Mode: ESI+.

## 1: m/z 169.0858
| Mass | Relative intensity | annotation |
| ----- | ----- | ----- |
| 72.9665 | 37 |  |
| 79.0546 | 44 | C6H7+ (loss of C3H6O3) |
| 81.0699 | 323 | C6H9+ (loss of C3H4O3) |
| 109.0648 | 1000 | C7H9O+ (loss of C2H4O2) |
| 111.0440 | 244 | C6H7O2+ (loss of C3H6O) |
| 117.9598 | 115 |  |
| 118.9673 | 47 |  |
| 123.0803 | 569 | C8H11O+ (loss of CH2O2) |
| 127.0750 | 138 | C7H11O2+ (loss of C2H2O) |
| 128.0777 | 46 |  |
| 151.0753 | 57 | C9H11O2+ (loss of H2O) |
| 169.0860 | 155 | C9H13O3+ precursor |
ID: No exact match. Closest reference: 3-hydroxy-4,6-nonadienoic acid, CCC=CC=CC(O)CC(=O)O ([M+H-H2O]+ 153.0910), shifted by +15.9949 (+O). Ion formula C9H13O3+. The formula is firmer than the structure. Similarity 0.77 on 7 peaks. Eluted at 7.6 min.

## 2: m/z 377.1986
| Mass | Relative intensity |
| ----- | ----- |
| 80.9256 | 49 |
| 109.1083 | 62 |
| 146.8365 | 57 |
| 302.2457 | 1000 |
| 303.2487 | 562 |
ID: Unassigned. Eluted at 7.7 min.

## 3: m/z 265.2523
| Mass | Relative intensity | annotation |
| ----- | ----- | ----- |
| 55.0547 | 281 | C4H7+ |
| 57.0703 | 219 | C4H9+ |
| 67.0546 | 218 | C5H7+ |
| 69.0701 | 407 | C5H9+ |
| 71.0858 | 130 | C5H11+ |
| 81.0701 | 477 | C6H9+ |
| 83.0857 | 503 | C6H11+ |
| 85.1012 | 105 | C6H13+ |
| 93.0697 | 168 | C7H9+ |
| 95.0856 | 618 | C7H11+ |
| 97.1012 | 526 | C7H13+ |
| 109.1013 | 373 | C8H13+ |
| 111.0800 | 122 | C7H11O+ |
| 111.1168 | 231 | C8H15+ |
| 121.1012 | 220 | C9H13+ |
| 123.1167 | 169 | C9H15+ |
| 135.1167 | 296 | C10H15+ |
| 149.1323 | 181 | C11H17+ |
| 163.1483 | 94 | C12H19+ |
| 205.0833 | 110 |  |
| 247.2431 | 308 | C18H31+ (loss of H2O) |
| 265.2525 | 1000 | C18H33O+ precursor |
ID: Composition C18H33O+; not identified further. Estimated probability 1.00. Eluted at 7.7 min.

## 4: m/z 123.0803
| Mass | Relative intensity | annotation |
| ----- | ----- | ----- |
| 55.0547 | 9 | C4H7+ (loss of C4H4O) |
| 55.9348 | 5 |  |
| 64.9277 | 7 |  |
| 67.0546 | 26 | C5H7+ (loss of C3H4O) |
| 72.9375 | 36 |  |
| 79.0180 | 11 | C5H3O+ (loss of C3H8) |
| 79.0543 | 9 | C6H7+ (loss of C2H4O) |
| 81.0700 | 57 | C6H9+ (loss of C2H2O) |
| 83.0604 | 19 |  |
| 88.0231 | 7 |  |
| 90.9477 | 21 |  |
| 95.0489 | 9 | C6H7O+ (loss of C2H4) |
| 95.0604 | 9 |  |
| 95.0855 | 55 | C7H11+ (loss of CO) |
| 105.0699 | 7 | C8H9+ (loss of H2O) |
| 107.0602 | 7 |  |
| 113.9639 | 6 |  |
| 123.0804 | 1000 | C8H11O+ precursor |
ID: Composition C8H11O+; not identified further. Estimated probability 1.00. Eluted at 8.8 min.

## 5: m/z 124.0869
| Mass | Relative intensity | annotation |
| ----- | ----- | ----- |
| 67.0546 | 12 | C5H7+ (loss of CH3N3) |
| 79.0543 | 6 |  |
| 81.0702 | 17 |  |
| 83.0605 | 55 | C4H7N2+ (loss of C2H3N) |
| 84.0445 | 22 |  |
| 84.0556 | 9 | C3H6N3+ (loss of C3H4) |
| 95.0855 | 15 |  |
| 107.0603 | 13 | C6H7N2+ (loss of NH3) |
| 108.0563 | 6 | C5H6N3+ (loss of CH4) |
| 116.9720 | 6 |  |
| 124.0869 | 1000 | C6H10N3+ precursor |
ID: Composition C6H10N3+; not identified further. Class: Diazines. Estimated probability 1.00. Eluted at 9.3 min.

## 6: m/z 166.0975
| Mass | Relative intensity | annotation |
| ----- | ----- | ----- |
| 63.8958 | 49 |  |
| 83.0605 | 81 | C4H7N2+ (loss of C4H5NO) |
| 84.0443 | 55 | C4H6NO+ (loss of C4H6N2) |
| 100.9186 | 59 |  |
| 107.0602 | 126 | C6H7N2+ (loss of C2H5NO) |
| 109.0649 | 75 | C7H9O+ (loss of CH3N3) |
| 109.1010 | 57 |  |
| 115.9641 | 171 |  |
| 123.0805 | 227 |  |
| 124.0870 | 1000 | C6H10N3+ (loss of C2H2O) |
| 125.0703 | 95 | C6H9N2O+ (loss of C2H3N) |
| 148.0868 | 243 | C8H10N3+ (loss of H2O) |
| 166.0974 | 392 | C8H12N3O+ precursor |
ID: C8H12N3O+; most likely C8H11N3O as [M+H]+. No structure assigned. Estimated probability 0.91. Eluted at 9.3 min.

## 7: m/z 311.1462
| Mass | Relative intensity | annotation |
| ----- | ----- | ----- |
| 54.0255 | 54 |  |
| 119.8878 | 61 |  |
| 123.0414 | 425 | C5H8NaO2+ |
| 125.0209 | 111 | C4H6NaO3+ |
| 137.0574 | 102 | C6H10NaO2+ |
| 152.0444 | 63 |  |
| 159.0363 | 56 |  |
| 174.1136 | 62 |  |
| 179.0682 | 176 | C8H12NaO3+ |
| 181.0836 | 246 | C8H14NaO3+ |
| 186.7775 | 82 |  |
| 193.0833 | 176 | C9H14NaO3+ |
| 223.0950 | 65 | C10H16NaO4+ (loss of C4H8O2) |
| 237.1100 | 504 | C11H18NaO4+ (loss of C3H6O2) |
| 253.1023 | 82 |  |
| 253.1409 | 94 | C12H22NaO4+ (loss of C2H2O2) |
| 311.1462 | 1000 | C14H24NaO6+ precursor |
ID: C14H24NaO6+; most likely C14H24O6 as [M+Na]+. No structure assigned. Estimated probability 0.94. Eluted at 9.5 min.

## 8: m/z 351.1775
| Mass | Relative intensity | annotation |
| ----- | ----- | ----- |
| 51.0654 | 57 |  |
| 67.9488 | 59 |  |
| 72.0969 | 73 |  |
| 91.8692 | 73 |  |
| 123.0416 | 273 | C5H8NaO2+ |
| 127.1301 | 65 |  |
| 179.0680 | 126 | C8H12NaO3+ |
| 193.0833 | 84 | C9H14NaO3+ |
| 233.1148 | 104 | C12H18NaO3+ |
| 235.0940 | 215 | C11H16NaO4+ |
| 237.1091 | 113 | C11H18NaO4+ |
| 241.0419 | 78 |  |
| 272.7448 | 70 |  |
| 293.1358 | 726 | C14H22NaO5+ (loss of C3H6O) |
| 351.1778 | 1000 | C17H28NaO6+ precursor |
ID: C17H28NaO6+; most likely C17H28O6 as [M+Na]+. No structure assigned. Estimated probability 0.91. Eluted at 10.3 min.
Structure candidates for C17H28O6 [M+Na]+, most likely first: 0.12 CC(=O)OC1C2OC(C)(C)OC2CCC12OC(C)(C)OC2(C)C; 0.05 CC(C)C=CC1(O)C(C2COC(C)(C)O2)OC2OC(C)(C)OC21; 0.83 not listed

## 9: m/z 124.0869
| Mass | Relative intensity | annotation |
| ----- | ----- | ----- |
| 51.8970 | 6 |  |
| 56.0500 | 7 | C3H6N+ (loss of C3H4N2) |
| 67.0545 | 20 | C5H7+ (loss of CH3N3) |
| 81.0702 | 40 |  |
| 83.0605 | 48 | C4H7N2+ (loss of C2H3N) |
| 84.0559 | 9 | C3H6N3+ (loss of C3H4) |
| 95.0857 | 27 |  |
| 97.0645 | 11 |  |
| 107.0605 | 22 | C6H7N2+ (loss of NH3) |
| 124.0869 | 1000 | C6H10N3+ precursor |
ID: Composition C6H10N3+; not identified further. Class: Diazines. Estimated probability 1.00. Eluted at 10.5 min.

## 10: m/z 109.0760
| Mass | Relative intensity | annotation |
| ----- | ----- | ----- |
| 67.0545 | 194 | C5H7+ (loss of CH2N2) |
| 68.0499 | 47 | C4H6N+ (loss of C2H3N) |
| 69.0451 | 26 | C3H5N2+ (loss of C3H4) |
| 79.0546 | 125 |  |
| 81.0451 | 30 | C4H5N2+ (loss of C2H4) |
| 81.0699 | 152 |  |
| 82.0653 | 34 | C5H8N+ (loss of HCN) |
| 83.0609 | 29 | C4H7N2+ (loss of C2H2) |
| 109.0760 | 1000 | C6H9N2+ precursor |
ID: C6H9N2+; most likely C6H8N2 as [M+H]+. No structure assigned. Estimated probability 0.99. Eluted at 10.6 min.
Structure candidates for C6H8N2 [M+H]+, most likely first: 0.14 2,6-dimethylpyrazine, Cc1cncc(C)n1; 0.05 2,5-dimethylpyrazine, Cc1cnc(C)cn1; 0.81 not listed

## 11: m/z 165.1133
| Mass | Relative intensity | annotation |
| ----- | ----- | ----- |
| 62.9821 | 82 |  |
| 63.0787 | 41 |  |
| 82.0768 | 53 |  |
| 83.0605 | 188 | C4H7N2+ (loss of C4H6N2) |
| 107.0604 | 742 | C6H7N2+ (loss of C2H6N2) |
| 123.0804 | 135 |  |
| 123.0910 | 54 | C7H11N2+ (loss of CH2N2) |
| 124.0870 | 1000 | C6H10N3+ (loss of C2H3N) |
| 147.0806 | 53 |  |
| 148.0867 | 912 | C8H10N3+ (loss of NH3) |
| 165.1138 | 602 | C8H13N4+ precursor |
ID: Composition C8H13N4+; not identified further. Estimated probability 1.00. Eluted at 11.7 min.

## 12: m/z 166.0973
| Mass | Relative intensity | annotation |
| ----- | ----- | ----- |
| 66.0343 | 11 |  |
| 83.0605 | 104 | C4H7N2+ (loss of C4H5NO) |
| 84.0444 | 14 |  |
| 84.0638 | 11 |  |
| 107.0602 | 130 | C6H7N2+ (loss of C2H5NO) |
| 108.0640 | 12 |  |
| 115.9641 | 27 |  |
| 116.9722 | 13 |  |
| 123.0798 | 20 |  |
| 123.0914 | 25 |  |
| 124.0869 | 1000 | C6H10N3+ (loss of C2H2O) |
| 125.0713 | 80 | C6H9N2O+ (loss of C2H3N) |
| 125.0812 | 62 |  |
| 125.0903 | 26 |  |
| 133.9748 | 11 |  |
| 147.0921 | 13 |  |
| 148.0866 | 186 | C8H10N3+ (loss of H2O) |
| 149.0716 | 57 | C8H9N2O+ (loss of NH3) |
| 149.0815 | 17 |  |
| 149.0909 | 15 |  |
| 166.0972 | 294 | C8H12N3O+ precursor |
ID: Composition C8H12N3O+; not identified further. Estimated probability 0.99. Eluted at 11.8 min.

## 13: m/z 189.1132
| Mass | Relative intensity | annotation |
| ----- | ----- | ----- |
| 59.9284 | 7 |  |
| 66.0342 | 55 | C4H4N+ |
| 69.0450 | 21 |  |
| 77.0675 | 8 |  |
| 107.0603 | 522 | C6H7N2+ (loss of C4H6N2) |
| 108.0636 | 13 |  |
| 121.9660 | 9 |  |
| 138.9925 | 18 |  |
| 148.0868 | 617 | C8H10N3+ (loss of C2H3N) |
| 148.8956 | 7 |  |
| 148.9771 | 16 |  |
| 149.0710 | 17 |  |
| 149.0810 | 14 |  |
| 149.0909 | 21 |  |
| 166.0976 | 8 |  |
| 172.0866 | 79 | C10H10N3+ (loss of NH3) |
| 173.0806 | 9 |  |
| 189.1136 | 1000 | C10H13N4+ precursor |
ID: Composition C10H13N4+; not identified further. Estimated probability 0.99. Eluted at 11.8 min.

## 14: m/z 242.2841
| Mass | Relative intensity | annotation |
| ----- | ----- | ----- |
| 57.0703 | 141 | C4H9+ |
| 63.9849 | 11 |  |
| 64.0764 | 11 |  |
| 64.9777 | 17 |  |
| 71.0858 | 181 | C5H11+ |
| 130.1588 | 74 | C8H20N+ |
| 184.8895 | 15 |  |
| 242.2842 | 1000 | C16H36N+ precursor |
ID: Composition C16H36N+; not identified further. Class: Organonitrogen compounds. Estimated probability 1.00. Eluted at 11.8 min.

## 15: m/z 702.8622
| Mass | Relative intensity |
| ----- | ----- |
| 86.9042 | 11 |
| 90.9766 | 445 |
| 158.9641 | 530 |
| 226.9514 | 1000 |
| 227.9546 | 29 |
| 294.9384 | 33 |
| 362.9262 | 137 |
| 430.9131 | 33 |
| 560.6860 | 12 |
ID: Not annotated. Eluted at 11.8 min.

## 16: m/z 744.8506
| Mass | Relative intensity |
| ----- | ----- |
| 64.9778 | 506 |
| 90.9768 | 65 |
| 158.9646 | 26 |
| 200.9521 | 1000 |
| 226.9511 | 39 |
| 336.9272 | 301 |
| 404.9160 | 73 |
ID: Not annotated. Eluted at 11.9 min.

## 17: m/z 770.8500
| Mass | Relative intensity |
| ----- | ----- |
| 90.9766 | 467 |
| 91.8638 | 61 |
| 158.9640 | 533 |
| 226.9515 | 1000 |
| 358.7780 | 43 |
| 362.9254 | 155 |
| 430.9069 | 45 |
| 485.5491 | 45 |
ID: Unknown. Eluted at 11.9 min.

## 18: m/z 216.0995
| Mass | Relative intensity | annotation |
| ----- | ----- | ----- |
| 84.9598 | 183 |  |
| 133.9268 | 94 |  |
| 151.9370 | 325 |  |
| 157.0261 | 1000 | C8H6NaO2+ (loss of C3H9N) |
| 176.9389 | 103 |  |
| 202.8975 | 69 |  |
| 210.9208 | 62 |  |
| 216.0992 | 224 | C11H15NNaO2+ precursor |
ID: Composition C11H15NNaO2+; not identified further. Another ion of the same compound would help confirm this. Estimated probability 0.98. Eluted at 12.0 min.

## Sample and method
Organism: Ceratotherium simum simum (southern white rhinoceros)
Mass spectrometer: Q Exactive
Preparation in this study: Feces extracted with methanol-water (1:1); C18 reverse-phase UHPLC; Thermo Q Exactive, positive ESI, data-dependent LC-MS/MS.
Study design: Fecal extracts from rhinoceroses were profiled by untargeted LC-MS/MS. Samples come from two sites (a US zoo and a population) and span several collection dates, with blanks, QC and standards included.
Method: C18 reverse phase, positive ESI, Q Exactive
Latitude and longitude as deposited: 32.88 N, 117.23 W
Health: healthy
Sex: female
Setting: zoo
Extract: methanol-water (1:1)
Material: feces
Title: SD Zoo - Rhino fecal samples 2019
Repository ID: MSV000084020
